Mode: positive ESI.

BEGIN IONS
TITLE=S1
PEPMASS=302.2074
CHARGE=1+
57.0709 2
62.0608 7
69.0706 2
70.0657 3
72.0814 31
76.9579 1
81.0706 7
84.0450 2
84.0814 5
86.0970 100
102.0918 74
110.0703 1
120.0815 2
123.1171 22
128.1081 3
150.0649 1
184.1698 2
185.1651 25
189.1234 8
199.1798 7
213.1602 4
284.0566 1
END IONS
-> Ion C14H28N3O4+, likely [M+H]+ of C14H27N3O4; structure open. Class: Polypeptides. (p = 0.99). Retention time: 1.6 min.
Assigned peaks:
62.0608: C2H8NO+
72.0814: C4H10N+
81.0706: C6H9+
84.0814: C5H10N+
86.0970: C5H12N+
102.0918: C5H12NO+
123.1171: C9H15+
185.1651: C10H21N2O+
189.1234: C8H17N2O3+

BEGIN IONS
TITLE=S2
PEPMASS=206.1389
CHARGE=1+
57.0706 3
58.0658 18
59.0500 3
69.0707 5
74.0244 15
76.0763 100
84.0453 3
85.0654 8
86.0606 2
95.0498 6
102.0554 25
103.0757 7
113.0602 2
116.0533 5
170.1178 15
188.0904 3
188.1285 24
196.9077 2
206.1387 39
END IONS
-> Putatively Dexpanthenol (C9H19NO4, [M+H]+): C(O)C(C)(C)C(O)C(=O)NCCCO. Compound class: Lipids and lipid-like molecules / Fatty Acyls. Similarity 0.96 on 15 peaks. Retention time: 1.6 min.
Assigned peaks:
57.0706: C4H9+
58.0658: C3H8N+
59.0500: C3H7O+
69.0707: C5H9+
74.0244: C2H4NO2+
76.0763: C3H10NO+
84.0453: C4H6NO+
85.0654: C5H9O+
86.0606: C4H8NO+
95.0498: C6H7O+
102.0554: C4H8NO2+ (piece *C(=O)NCCCO)
103.0757: C5H11O2+ (piece *C(O)C(C)(C)CO)
113.0602: C6H9O2+ loss of C3H11NO2
170.1178: C9H16NO2+ loss of 2 H2O
188.1285: C9H18NO3+ loss of H2O
206.1387: precursor

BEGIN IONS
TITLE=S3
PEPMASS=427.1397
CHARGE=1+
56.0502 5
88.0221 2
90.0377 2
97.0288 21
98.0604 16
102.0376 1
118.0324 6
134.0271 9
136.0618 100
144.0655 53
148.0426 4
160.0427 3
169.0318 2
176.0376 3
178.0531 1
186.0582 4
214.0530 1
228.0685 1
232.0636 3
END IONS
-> Ion C16H23N6O6S+, likely [M+H]+ of C16H22N6O6S; structure open. Class: 5'-deoxyribonucleosides. (p = 0.97). Retention time: 1.6 min.
Chance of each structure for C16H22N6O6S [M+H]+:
CC(=O)NC(CCSCC1OC(n2cnc3c(N)ncnc32)C(O)C1O)C(=O)O (in silico): 0.21
none of these: 0.79
Assigned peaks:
56.0502: C3H6N+
97.0288: C5H5O2+
98.0604: C5H8NO+
118.0324: C4H8NOS+
134.0271: C4H8NO2S+
144.0655: C6H10NO3+

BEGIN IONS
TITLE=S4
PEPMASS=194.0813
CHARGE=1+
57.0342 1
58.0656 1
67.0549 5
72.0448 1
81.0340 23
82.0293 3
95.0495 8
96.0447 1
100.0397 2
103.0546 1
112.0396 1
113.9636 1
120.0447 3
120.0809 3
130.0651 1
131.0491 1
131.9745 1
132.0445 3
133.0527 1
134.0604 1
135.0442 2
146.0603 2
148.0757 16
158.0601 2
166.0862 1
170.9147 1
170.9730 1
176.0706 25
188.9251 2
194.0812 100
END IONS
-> Ion formula C10H12NO3+; adduct and structure open. (p = 0.98). Retention time: 1.8 min.
Assigned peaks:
67.0549: C5H7+
81.0340: C5H5O+
82.0293: C4H4NO+
95.0495: C6H7O+ loss of C4H5NO2
100.0397: C4H6NO2+ loss of C6H6O
120.0447: C7H6NO+ loss of C3H6O2
120.0809: C8H10N+ loss of C2H2O3
130.0651: C9H8N+ loss of CH2O2 + H2O
131.0491: C9H7O+ loss of CH5NO2
132.0445: C8H6NO+ loss of C2H6O2
135.0442: C8H7O2+ loss of C2H5NO
146.0603: C9H8NO+ loss of CH4O2
148.0757: C9H10NO+ loss of CH2O2
158.0601: C10H8NO+ loss of 2 H2O
166.0862: C9H12NO2+ loss of CO
176.0706: C10H10NO2+ loss of H2O
194.0812: precursor

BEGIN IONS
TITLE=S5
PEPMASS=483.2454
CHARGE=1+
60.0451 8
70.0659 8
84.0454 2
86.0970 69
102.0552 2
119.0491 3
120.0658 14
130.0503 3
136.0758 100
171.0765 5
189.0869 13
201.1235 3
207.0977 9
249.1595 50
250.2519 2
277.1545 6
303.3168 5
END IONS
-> Ion C22H35N4O8+, likely [M+H]+ of C22H34N4O8; structure open. Class: Polypeptides. (p = 0.99). Retention time: 1.8 min.
Assigned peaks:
60.0451: C2H6NO+
70.0659: C4H8N+
86.0970: C5H12N+
120.0658: C4H10NO3+
136.0758: C8H10NO+
171.0765: C7H11N2O3+
189.0869: C7H13N2O4+
207.0977: C7H15N2O5+
249.1595: C14H21N2O2+
277.1545: C15H21N2O3+

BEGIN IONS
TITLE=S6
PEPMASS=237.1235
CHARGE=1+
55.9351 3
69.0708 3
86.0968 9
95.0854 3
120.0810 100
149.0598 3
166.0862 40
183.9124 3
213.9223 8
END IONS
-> Ion C12H17N2O3+, likely [M+H]+ of C12H16N2O3; structure open. Class: Carboxylic acids and derivatives. (p = 0.98). Retention time: 1.8 min.
Chance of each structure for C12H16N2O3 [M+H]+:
Ala-phe, CC(N)C(=O)NC(Cc1ccccc1)C(=O)O: 0.30
none of these: 0.70
Assigned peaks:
86.0968: C5H12N+
120.0810: C8H10N+
166.0862: C9H12NO2+ loss of C3H5NO

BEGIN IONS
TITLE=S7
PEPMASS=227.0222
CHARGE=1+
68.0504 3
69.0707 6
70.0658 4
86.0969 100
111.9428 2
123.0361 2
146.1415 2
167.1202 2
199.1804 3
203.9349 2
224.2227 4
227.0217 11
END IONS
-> No confident match or formula. Retention time: 2.0 min.

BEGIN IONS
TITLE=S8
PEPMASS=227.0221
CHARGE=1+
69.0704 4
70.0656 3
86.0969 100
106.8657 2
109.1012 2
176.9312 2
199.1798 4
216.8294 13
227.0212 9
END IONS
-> No confident match or formula. Retention time: 2.1 min.

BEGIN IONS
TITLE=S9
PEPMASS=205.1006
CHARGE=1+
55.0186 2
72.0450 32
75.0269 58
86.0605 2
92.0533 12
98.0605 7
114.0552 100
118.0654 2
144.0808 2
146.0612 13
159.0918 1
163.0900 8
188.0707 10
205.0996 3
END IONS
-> Ion C8H17N2O2S+, likely [M+H]+ of C8H16N2O2S; structure open. Class: Carboxylic acids and derivatives. (p = 0.99). Retention time: 2.2 min.
Chance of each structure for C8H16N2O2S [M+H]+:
CSCCNC(=O)CCNC(C)=O (in silico): 0.22
none of these: 0.78
Assigned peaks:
72.0450: C3H6NO+
75.0269: C3H7S+
92.0533: C3H10NS+
98.0605: C5H8NO+
114.0552: C5H8NO2+ loss of C3H9NS
163.0900: C6H15N2OS+ loss of C2H2O
205.0996: precursor

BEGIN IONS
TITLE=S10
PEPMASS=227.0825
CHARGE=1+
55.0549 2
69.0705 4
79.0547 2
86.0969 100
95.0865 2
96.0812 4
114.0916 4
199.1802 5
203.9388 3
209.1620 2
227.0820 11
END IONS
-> Ion C8H16N2NaO2S+, likely [M+Na]+ of C8H16N2O2S; structure open. Class: Carboxylic acids and derivatives. This ion alone may not settle the call. (p = 0.92). Retention time: 2.2 min.
Assigned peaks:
69.0705: C5H9+
86.0969: C5H12N+
96.0812: C6H10N+
114.0916: C6H12NO+
227.0820: precursor

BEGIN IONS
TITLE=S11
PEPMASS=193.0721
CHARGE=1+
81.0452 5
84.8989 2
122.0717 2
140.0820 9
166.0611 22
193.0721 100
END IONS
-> Ion formula C8H9N4O2+; adduct and structure open. (p = 0.96). Retention time: 2.2 min.
Chance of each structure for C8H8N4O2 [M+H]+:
6,7-dimethyl-1H-pteridine-2,4-dione, Cc1nc2[nH]c(=O)[nH]c(=O)c2nc1C: 0.23
7,8-dimethylpteridine-2,4-dione, Cc1cnc2c(=O)[nH]c(=O)nc-2n1C: 0.16
1,6-dimethylpteridine-2,4-dione, Cc1cnc2c(n1)c(=O)[nH]c(=O)n2C: 0.03
Cc1cn(C)c2nc(=O)[nH]c(=O)c-2n1 (in silico): 0.03
none of these: 0.55
Assigned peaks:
81.0452: C4H5N2+
122.0717: C6H8N3+ loss of C2HNO2
166.0611: C7H8N3O2+ loss of HCN
193.0721: precursor

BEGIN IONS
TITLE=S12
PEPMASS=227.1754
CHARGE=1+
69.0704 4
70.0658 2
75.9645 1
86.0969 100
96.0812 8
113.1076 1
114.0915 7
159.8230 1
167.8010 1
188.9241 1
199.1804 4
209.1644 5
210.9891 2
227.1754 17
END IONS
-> Ion formula C12H23N2O2+; adduct and structure open. Class: Carboxylic acids and derivatives. (p = 0.99). Retention time: 2.2 min.
Assigned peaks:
69.0704: C5H9+
86.0969: C5H12N+
96.0812: C6H10N+
114.0915: C6H12NO+
199.1804: C11H23N2O+ loss of CO
209.1644: C12H21N2O+ loss of H2O
227.1754: precursor

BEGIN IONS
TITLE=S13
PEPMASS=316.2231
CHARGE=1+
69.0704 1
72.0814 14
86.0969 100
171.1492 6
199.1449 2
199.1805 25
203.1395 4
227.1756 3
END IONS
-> Ion C15H30N3O4+, likely [M+H]+ of C15H29N3O4; structure open. (p = 0.96). Retention time: 2.2 min.
Assigned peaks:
72.0814: C4H10N+
86.0969: C5H12N+
171.1492: C9H19N2O+
199.1805: C11H23N2O+

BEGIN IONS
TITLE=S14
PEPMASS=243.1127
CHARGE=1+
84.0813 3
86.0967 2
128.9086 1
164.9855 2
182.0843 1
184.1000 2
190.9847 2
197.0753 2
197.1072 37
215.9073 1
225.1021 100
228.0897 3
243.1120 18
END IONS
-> Ion C14H15N2O2+, likely [M+H]+ of C14H14N2O2; structure open. (p = 0.96). Retention time: 2.5 min.
Assigned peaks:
197.1072: C13H13N2+ loss of CH2O2
225.1021: C14H13N2O+ loss of H2O
243.1120: precursor

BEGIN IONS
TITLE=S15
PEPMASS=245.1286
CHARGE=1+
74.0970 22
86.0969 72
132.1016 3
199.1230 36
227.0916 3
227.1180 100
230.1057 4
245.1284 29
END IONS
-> Ion formula C14H17N2O2+; adduct and structure open. (p = 1.00). Retention time: 2.7 min.
Assigned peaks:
74.0970: C4H12N+
86.0969: C5H12N+
199.1230: C13H15N2+ loss of CH2O2
227.1180: C14H15N2O+ loss of H2O
245.1284: precursor

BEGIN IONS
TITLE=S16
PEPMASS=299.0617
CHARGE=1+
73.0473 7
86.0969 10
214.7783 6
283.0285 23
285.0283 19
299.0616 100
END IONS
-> Unknown. Retention time: 2.9 min.

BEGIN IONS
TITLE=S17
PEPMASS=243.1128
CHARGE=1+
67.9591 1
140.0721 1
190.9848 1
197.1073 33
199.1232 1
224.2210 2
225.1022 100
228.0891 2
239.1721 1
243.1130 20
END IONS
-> Ion C14H15N2O2+, likely [M+H]+ of C14H14N2O2; structure open. (p = 0.96). Retention time: 2.9 min.
Assigned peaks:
197.1073: C13H13N2+ loss of CH2O2
225.1022: C14H13N2O+ loss of H2O
243.1130: precursor

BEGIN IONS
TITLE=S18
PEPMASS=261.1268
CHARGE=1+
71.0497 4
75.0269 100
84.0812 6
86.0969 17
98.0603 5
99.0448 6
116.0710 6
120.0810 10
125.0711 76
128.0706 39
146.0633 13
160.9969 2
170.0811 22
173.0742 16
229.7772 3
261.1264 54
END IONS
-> Ion formula C11H21N2O3S+; adduct and structure open. Class: Carboxylic acids and derivatives. (p = 0.95). Retention time: 3.0 min.
Assigned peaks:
75.0269: C3H7S+
84.0812: C5H10N+
86.0969: C5H12N+
98.0603: C5H8NO+
99.0448: C5H7O2+
116.0710: C5H10NO2+
120.0810: C8H10N+
125.0711: C6H9N2O+
128.0706: C6H10NO2+
146.0633: C6H12NOS+
170.0811: C8H12NO3+ loss of C3H9NS
173.0742: C7H13N2OS+ loss of C4H8O2
261.1264: precursor

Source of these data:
Species: Mastigocladus laminosus SAG 4.840
Instrument: Q Exactive HF
Extract: solid phase extraction
Setting: shaking flask culture
Material: culture supernatant
Title: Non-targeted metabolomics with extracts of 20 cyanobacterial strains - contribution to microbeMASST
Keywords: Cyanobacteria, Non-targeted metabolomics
